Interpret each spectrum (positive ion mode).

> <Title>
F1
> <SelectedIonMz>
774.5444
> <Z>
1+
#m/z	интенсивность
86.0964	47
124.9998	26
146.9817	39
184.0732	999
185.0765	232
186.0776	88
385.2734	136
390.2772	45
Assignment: Ion formula C45H77NO7P+; adduct and structure open. RT 1556 s.
Fragment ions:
  385.2734: C25H37O3+
  184.0732: C5H15NO4P+
  86.0964: C5H12N+

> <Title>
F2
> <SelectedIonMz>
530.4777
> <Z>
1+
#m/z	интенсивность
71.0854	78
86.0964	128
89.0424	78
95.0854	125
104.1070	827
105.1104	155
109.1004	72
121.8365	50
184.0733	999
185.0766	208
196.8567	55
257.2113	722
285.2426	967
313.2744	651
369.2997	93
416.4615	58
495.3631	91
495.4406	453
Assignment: The ion is best explained as C31H64NO5+. RT 1558 s.
Fragment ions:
  495.4406: C31H59O4+
  285.2426: C17H33O3+
  257.2113: C15H29O3+
  109.1004: C8H13+
  95.0854: C7H11+
  71.0854: C5H11+

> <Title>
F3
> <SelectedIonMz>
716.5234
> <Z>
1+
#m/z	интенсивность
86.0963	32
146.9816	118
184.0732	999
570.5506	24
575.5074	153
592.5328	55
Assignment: Ion formula C39H75NO8P+; adduct and structure open. RT 1568 s.
Fragment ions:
  184.0732: C5H15NO4P+

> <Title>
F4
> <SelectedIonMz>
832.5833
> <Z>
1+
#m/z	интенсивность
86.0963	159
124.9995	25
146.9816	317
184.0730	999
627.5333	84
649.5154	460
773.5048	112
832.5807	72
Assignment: Ion formula C46H84NNaO8P+; adduct and structure open. RT 1558 s.
Fragment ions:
  832.5807: C46H84NNaO8P+ precursor
  773.5048: C43H75NaO8P+
  627.5333: C41H71O4+
  146.9816: C2H5NaO4P+
  86.0963: C5H12N+

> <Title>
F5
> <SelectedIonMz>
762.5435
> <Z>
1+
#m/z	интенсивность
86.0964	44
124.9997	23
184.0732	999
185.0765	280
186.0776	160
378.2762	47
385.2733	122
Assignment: Level 3: PC O-36:7 | C44H76NO7P | [M+H]+. RT 1562 s.
Fragment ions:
  385.2733: C25H37O3+
  378.2762: C19H41NO4P+
  184.0732: C5H15NO4P+
  86.0964: C5H12N+

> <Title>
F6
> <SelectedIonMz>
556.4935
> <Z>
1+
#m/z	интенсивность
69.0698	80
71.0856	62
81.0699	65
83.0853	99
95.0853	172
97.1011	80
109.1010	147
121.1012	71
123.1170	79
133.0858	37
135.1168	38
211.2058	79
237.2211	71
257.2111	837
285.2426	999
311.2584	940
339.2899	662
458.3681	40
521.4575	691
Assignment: Level 3: DG 30:1 | C33H62O5 | [M+NH4]+. RT 1564 s.
Fragment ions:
  311.2584: C19H35O3+
  285.2426: C17H33O3+
  257.2111: C15H29O3+
  237.2211: C16H29O+
  211.2058: C14H27O+
  123.1170: C9H15+
  121.1012: C9H13+
  109.1010: C8H13+
  97.1011: C7H13+
  95.0853: C7H11+
  83.0853: C6H11+
  81.0699: C6H9+
  71.0856: C5H11+
  69.0698: C5H9+

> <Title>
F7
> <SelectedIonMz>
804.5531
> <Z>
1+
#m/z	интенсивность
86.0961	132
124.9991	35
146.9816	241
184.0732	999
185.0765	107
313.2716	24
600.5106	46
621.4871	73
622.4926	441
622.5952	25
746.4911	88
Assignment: [M+H]+ of PC 38:7, C46H78NO8P. RT 1556 s.
Fragment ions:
  622.4926: C37H69NO4P+
  621.4871: C41H65O4+
  184.0732: C5H15NO4P+
  86.0961: C5H12N+

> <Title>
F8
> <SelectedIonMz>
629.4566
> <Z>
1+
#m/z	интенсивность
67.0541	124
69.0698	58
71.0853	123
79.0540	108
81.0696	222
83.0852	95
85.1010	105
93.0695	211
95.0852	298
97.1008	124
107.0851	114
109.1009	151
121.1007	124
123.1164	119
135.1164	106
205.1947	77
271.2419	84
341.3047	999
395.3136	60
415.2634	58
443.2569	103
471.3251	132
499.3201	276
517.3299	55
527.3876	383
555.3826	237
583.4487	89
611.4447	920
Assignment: Tentative composition C42H61O4+. RT 1564 s.
Fragment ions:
  611.4447: C42H59O3+
  583.4487: C41H59O2+
  555.3826: C38H51O3+
  527.3876: C37H51O2+
  517.3299: C34H45O4+
  499.3201: C34H43O3+
  471.3251: C33H43O2+
  443.2569: C30H35O3+
  415.2634: C29H35O2+
  395.3136: C24H43O4+
  341.3047: C21H41O3+
  271.2419: C20H31+
  205.1947: C15H25+
  135.1164: C10H15+
  123.1164: C9H15+
  121.1007: C9H13+
  109.1009: C8H13+
  107.0851: C8H11+
  97.1008: C7H13+
  95.0852: C7H11+
  93.0695: C7H9+
  85.1010: C6H13+
  83.0852: C6H11+
  81.0696: C6H9+
  79.0540: C6H7+
  71.0853: C5H11+
  69.0698: C5H9+
  67.0541: C5H7+

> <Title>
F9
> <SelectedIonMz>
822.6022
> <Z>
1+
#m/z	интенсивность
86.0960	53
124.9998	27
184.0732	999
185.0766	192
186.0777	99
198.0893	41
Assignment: Ion formula C47H85NO8P+; adduct and structure open. Likely class: Glycerophospholipids. RT 1551 s.
Fragment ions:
  198.0893: C6H17NO4P+
  184.0732: C5H15NO4P+
  86.0960: C5H12N+

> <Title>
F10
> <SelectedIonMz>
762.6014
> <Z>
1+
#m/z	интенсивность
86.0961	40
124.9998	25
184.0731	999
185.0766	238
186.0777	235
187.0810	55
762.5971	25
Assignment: [M+H]+ of PC 34:0, C42H84NO8P (rule-based lipid annotation). Only the total of carbons and double bonds is known. RT 1548 s.
Fragment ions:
  762.5971: C42H85NO8P+ precursor
  184.0731: C5H15NO4P+
  86.0961: C5H12N+

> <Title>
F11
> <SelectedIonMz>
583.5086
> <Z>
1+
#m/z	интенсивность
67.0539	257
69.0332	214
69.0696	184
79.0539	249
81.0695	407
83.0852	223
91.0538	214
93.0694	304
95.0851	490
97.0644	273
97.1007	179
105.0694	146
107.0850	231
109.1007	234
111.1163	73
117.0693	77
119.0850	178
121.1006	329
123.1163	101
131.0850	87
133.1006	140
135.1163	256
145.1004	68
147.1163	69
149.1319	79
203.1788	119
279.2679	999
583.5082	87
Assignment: Tentative composition C39H67O3+. RT 1563 s.
Fragment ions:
  583.5082: C39H67O3+ precursor
  279.2679: C19H35O+
  203.1788: C15H23+
  149.1319: C11H17+
  147.1163: C11H15+
  145.1004: C11H13+
  135.1163: C10H15+
  133.1006: C10H13+
  131.0850: C10H11+
  123.1163: C9H15+
  121.1006: C9H13+
  119.0850: C9H11+
  117.0693: C9H9+
  111.1163: C8H15+
  109.1007: C8H13+
  107.0850: C8H11+
  105.0694: C8H9+
  97.1007: C7H13+
  97.0644: C6H9O+
  95.0851: C7H11+
  93.0694: C7H9+
  91.0538: C7H7+
  83.0852: C6H11+
  81.0695: C6H9+
  79.0539: C6H7+
  69.0696: C5H9+
  69.0332: C4H5O+
  67.0539: C5H7+

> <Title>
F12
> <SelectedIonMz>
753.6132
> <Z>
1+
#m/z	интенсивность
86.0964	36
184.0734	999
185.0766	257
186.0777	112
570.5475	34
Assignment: Unknown. RT 1564 s.

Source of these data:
Sample origin: Homo sapiens
Instrument: Orbitrap Eclipse
Preparation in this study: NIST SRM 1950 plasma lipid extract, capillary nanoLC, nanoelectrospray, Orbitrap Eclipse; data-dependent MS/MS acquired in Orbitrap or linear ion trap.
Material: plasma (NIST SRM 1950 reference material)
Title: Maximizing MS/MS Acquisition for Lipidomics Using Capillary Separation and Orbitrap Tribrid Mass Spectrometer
